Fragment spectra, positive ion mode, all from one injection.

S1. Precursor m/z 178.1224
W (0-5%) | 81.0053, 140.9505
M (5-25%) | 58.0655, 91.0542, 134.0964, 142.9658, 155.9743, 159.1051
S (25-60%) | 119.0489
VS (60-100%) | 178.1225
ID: Composition C11H16NO+; not identified further. Confidence 1.00. It comes off at 2.0 min.
Candidates for C11H16NO [M]+, with the chance of each: trimethyl(phenacyl)azanium, C[N+](C)(C)CC(=O)c1ccccc1 (0.23) | (3-formylphenyl)methyl-trimethylazanium, C[N+](C)(C)Cc1cccc(C=O)c1 (0.18) | (2-formylphenyl)methyl-trimethylazanium, C[N+](C)(C)Cc1ccccc1C=O (0.17) | (4-formylphenyl)methyl-trimethylazanium, C[N+](C)(C)Cc1ccc(C=O)cc1 (0.04) | other (0.38)
Assigned peaks: 58.0655 C3H8N+ | 91.0542 C7H7+ | 119.0489 C8H7O+ | 134.0964 C9H12N+ | 159.1051 C11H13N+• | 178.1225 C11H16NO+ precursor

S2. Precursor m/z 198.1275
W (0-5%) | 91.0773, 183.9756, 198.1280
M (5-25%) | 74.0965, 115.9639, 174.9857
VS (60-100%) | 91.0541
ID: Composition C14H16N+; not identified further. Likely class: Benzene and substituted derivatives. Confidence 1.00. It comes off at 2.9 min.
Assigned peaks: 91.0541 C7H7+ | 198.1280 C14H16N+ precursor

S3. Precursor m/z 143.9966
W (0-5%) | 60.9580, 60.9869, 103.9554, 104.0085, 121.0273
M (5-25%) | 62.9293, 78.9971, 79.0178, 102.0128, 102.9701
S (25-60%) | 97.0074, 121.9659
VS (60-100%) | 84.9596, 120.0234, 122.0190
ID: No annotation. It comes off at 3.4 min.

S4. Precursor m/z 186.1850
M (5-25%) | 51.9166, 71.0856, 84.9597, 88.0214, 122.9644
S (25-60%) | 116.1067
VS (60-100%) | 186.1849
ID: Likely formula C11H23NO ([M+H]+, ion C11H24NO+). Confidence 0.98. It comes off at 5.6 min.
Candidates for C11H23NO [M+H]+, with the chance of each: CCC(C)CNC(=O)C(C)C(C)C (in silico) (0.12) | N-[(2S)-2-methylbutyl]hexanamide, CCCCCC(=O)NCC(C)CC (0.08) | 3-methyl-N-(2-methylbutyl)pentanamide, CCC(C)CNC(=O)CC(C)CC (0.08) | N-pentylhexanamide, CCCCCNC(=O)CCCCC (0.07) | other (0.65)
Assigned peaks: 71.0856 C5H11+ | 116.1067 C6H14NO+ | 186.1849 C11H24NO+ precursor

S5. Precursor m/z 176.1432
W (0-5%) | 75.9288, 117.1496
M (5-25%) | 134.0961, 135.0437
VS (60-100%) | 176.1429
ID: Composition C12H18N+; not identified further. Confidence 0.97. It comes off at 6.3 min.
Assigned peaks: 134.0961 C9H12N+ | 176.1429 C12H18N+ precursor

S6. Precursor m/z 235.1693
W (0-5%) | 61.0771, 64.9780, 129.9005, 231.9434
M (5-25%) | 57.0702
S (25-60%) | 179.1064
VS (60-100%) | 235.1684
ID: Likely formula C15H22O2 ([M+H]+, ion C15H23O2+). Confidence 0.95. It comes off at 6.3 min.
Candidates for C15H22O2 [M+H]+, with the chance of each: 3,5-Ditert-butyl-4-hydroxybenzaldehyde, CC(C)(C)c1cc(C=O)cc(C(C)(C)C)c1O (0.45) | 3,5-Di-tert-butylsalicylaldehyde, CC(C)(C)c1cc(C=O)c(O)c(C(C)(C)C)c1 (0.09) | 1-(4-butoxyphenyl)pentan-1-one, CCCCOc1ccc(C(=O)CCCC)cc1 (0.05) | other (0.41)
Assigned peaks: 57.0702 C4H9+ | 179.1064 C11H15O2+ | 235.1684 C15H23O2+ precursor

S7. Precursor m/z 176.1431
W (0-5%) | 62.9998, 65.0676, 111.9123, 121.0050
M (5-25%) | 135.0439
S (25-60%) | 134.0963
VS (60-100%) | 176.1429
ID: Composition C12H18N+; not identified further. Confidence 0.94. It comes off at 6.8 min.
Assigned peaks: 134.0963 C9H12N+ | 176.1429 C12H18N+ precursor

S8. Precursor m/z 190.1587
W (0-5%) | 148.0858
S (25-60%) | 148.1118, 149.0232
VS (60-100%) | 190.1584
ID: Composition C13H20N+; not identified further. Confidence 1.00. It comes off at 7.4 min.
Candidates for C13H19N [M+H]+, with the chance of each: 3,3-dimethyl-6-propan-2-yl-1,2-dihydroindole, CC(C)c1ccc2c(c1)NCC2(C)C (0.04) | 2-methyl-8-propan-2-yl-1,2,3,4-tetrahydroquinoline, CC1CCc2cccc(C(C)C)c2N1 (0.04) | 3,3-dimethyl-7-propan-2-yl-1,2-dihydroindole, CC(C)c1cccc2c1NCC2(C)C (0.04) | other (0.88)
Assigned peaks: 148.1118 C10H14N+ | 190.1584 C13H20N+ precursor

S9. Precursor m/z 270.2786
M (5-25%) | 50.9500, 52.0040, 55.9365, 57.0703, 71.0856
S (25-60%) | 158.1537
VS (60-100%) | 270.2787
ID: Likely formula C17H35NO ([M+H]+, ion C17H36NO+). Confidence 0.95. It comes off at 7.8 min.
Candidates for C17H35NO [M+H]+, with the chance of each: N,N-bis(2-ethylhexyl)formamide, CCCCC(CC)CN(C=O)CC(CC)CCCC (0.28) | N,N-dioctylformamide, CCCCCCCCN(C=O)CCCCCCCC (0.06) | N-octylnonanamide, CCCCCCCCNC(=O)CCCCCCCC (0.04) | other (0.62)
Assigned peaks: 57.0703 C4H9+ | 71.0856 C5H11+ | 158.1537 C9H20NO+ | 270.2787 C17H36NO+ precursor

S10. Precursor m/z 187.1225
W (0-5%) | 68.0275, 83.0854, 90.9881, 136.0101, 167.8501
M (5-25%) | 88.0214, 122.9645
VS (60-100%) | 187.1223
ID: Unknown. It comes off at 8.0 min.

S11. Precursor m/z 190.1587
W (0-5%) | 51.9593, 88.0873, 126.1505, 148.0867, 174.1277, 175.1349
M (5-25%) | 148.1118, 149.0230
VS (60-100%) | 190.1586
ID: Composition C13H20N+; not identified further. Confidence 1.00. It comes off at 8.3 min.
Candidates for C13H19N [M+H]+, with the chance of each: 3,3-dimethyl-6-propan-2-yl-1,2-dihydroindole, CC(C)c1ccc2c(c1)NCC2(C)C (0.04) | 2-methyl-8-propan-2-yl-1,2,3,4-tetrahydroquinoline, CC1CCc2cccc(C(C)C)c2N1 (0.04) | 3,3-dimethyl-7-propan-2-yl-1,2-dihydroindole, CC(C)c1cccc2c1NCC2(C)C (0.04) | other (0.88)
Assigned peaks: 148.1118 C10H14N+ | 174.1277 C12H16N+ | 190.1586 C13H20N+ precursor

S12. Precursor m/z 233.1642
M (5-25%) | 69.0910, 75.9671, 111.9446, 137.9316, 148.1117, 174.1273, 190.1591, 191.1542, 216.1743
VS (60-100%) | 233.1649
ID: Composition C14H21N2O+; not identified further. Confidence 0.99. It comes off at 8.8 min.
Assigned peaks: 148.1117 C10H14N+ | 174.1273 C12H16N+ | 190.1591 C13H20N+ | 191.1542 C12H19N2+ | 233.1649 C14H21N2O+ precursor

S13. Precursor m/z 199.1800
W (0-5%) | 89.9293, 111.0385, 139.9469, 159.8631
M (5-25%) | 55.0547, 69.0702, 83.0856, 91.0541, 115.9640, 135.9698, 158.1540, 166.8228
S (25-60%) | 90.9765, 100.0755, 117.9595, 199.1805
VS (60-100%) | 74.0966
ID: Likely formula C11H22N2O ([M+H]+, ion C11H23N2O+). Likely class: Organic carbonic acids and derivatives. Confidence 0.93. It comes off at 9.0 min.
Candidates for C11H22N2O [M+H]+, with the chance of each: 3-cyclohexyl-1,1-diethylurea, CCN(CC)C(=O)NC1CCCCC1 (0.38) | other (0.62)
Assigned peaks: 55.0547 C4H7+ | 69.0702 C5H9+ | 74.0966 C4H12N+ | 83.0856 C6H11+ | 91.0541 C7H7+ | 100.0755 C5H10NO+ | 158.1540 C9H20NO+ | 199.1805 C11H23N2O+ precursor

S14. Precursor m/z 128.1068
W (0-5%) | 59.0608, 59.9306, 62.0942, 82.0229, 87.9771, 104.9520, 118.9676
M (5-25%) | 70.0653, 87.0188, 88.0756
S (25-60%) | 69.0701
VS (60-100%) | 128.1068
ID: Composition C7H14NO+; not identified further. Confidence 0.99. It comes off at 9.2 min.
Candidates for C7H13NO [M+H]+, with the chance of each: 1-acetylpiperidine, CC(=O)N1CCCCC1 (0.13) | other (0.87)
Assigned peaks: 69.0701 C5H9+ | 70.0653 C4H8N+ | 88.0756 C4H10NO+ | 128.1068 C7H14NO+ precursor

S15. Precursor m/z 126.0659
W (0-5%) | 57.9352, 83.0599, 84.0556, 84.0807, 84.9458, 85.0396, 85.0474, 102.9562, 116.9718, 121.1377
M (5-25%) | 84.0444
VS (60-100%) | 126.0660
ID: Likely formula C5H7N3O ([M+H]+, ion C5H8N3O+). Confidence 0.97. It comes off at 9.4 min.
Candidates for C5H7N3O [M+H]+, with the chance of each: 2-amino-4-hydroxy-6-methylpyrimidine, Cc1cc(O)nc(N)n1 (0.48) | other (0.52)
Assigned peaks: 83.0599 C4H7N2+ | 84.0444 C4H6NO+ | 84.0556 C3H6N3+ | 85.0396 C3H5N2O+ | 126.0660 C5H8N3O+ precursor

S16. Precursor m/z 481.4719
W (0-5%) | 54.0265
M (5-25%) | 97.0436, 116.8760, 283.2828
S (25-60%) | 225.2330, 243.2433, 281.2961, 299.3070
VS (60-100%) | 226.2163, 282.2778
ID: Likely formula C30H60N2O2 ([M+H]+, ion C30H61N2O2+). Confidence 0.96. It comes off at 9.7 min.
Candidates for C30H60N2O2 [M+H]+, with the chance of each: CCCCCCCCCCCCCCCC(=O)NCCNC(=O)CCCCCCCCCCC (in silico) (0.18) | other (0.82)
Assigned peaks: 225.2330 C14H29N2+ | 226.2163 C14H28NO+ | 243.2433 C14H31N2O+ | 281.2961 C18H37N2+ | 282.2778 C18H36NO+

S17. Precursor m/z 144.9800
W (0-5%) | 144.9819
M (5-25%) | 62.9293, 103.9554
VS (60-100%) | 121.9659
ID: Not annotated. It comes off at 10.0 min.

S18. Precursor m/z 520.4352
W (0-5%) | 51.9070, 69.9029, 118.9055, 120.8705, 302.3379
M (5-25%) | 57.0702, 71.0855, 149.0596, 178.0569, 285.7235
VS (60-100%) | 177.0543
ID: Likely formula C32H54O4 ([M+NH4]+, ion C32H58NO4+). Confidence 0.97. It comes off at 10.0 min.
Assigned peaks: 57.0702 C4H9+ | 71.0855 C5H11+ | 149.0596 C9H9O2+ | 177.0543 C10H9O3+

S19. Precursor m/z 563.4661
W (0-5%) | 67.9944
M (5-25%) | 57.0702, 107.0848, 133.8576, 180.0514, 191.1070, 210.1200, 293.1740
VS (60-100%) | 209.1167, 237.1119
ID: Composition C35H63O5+; not identified further. Confidence 0.98. It comes off at 10.3 min.
Assigned peaks: 57.0702 C4H9+ | 107.0848 C8H11+ | 191.1070 C12H15O2+ | 209.1167 C12H17O3+ | 237.1119 C13H17O4+ | 293.1740 C17H25O4+

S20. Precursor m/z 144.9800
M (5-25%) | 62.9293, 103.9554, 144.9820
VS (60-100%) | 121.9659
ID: Unknown. It comes off at 10.6 min.

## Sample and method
MS platform: Q Exactive
Method: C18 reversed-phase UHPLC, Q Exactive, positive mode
Run type: blank
Data set: SEED - Rat Cecum
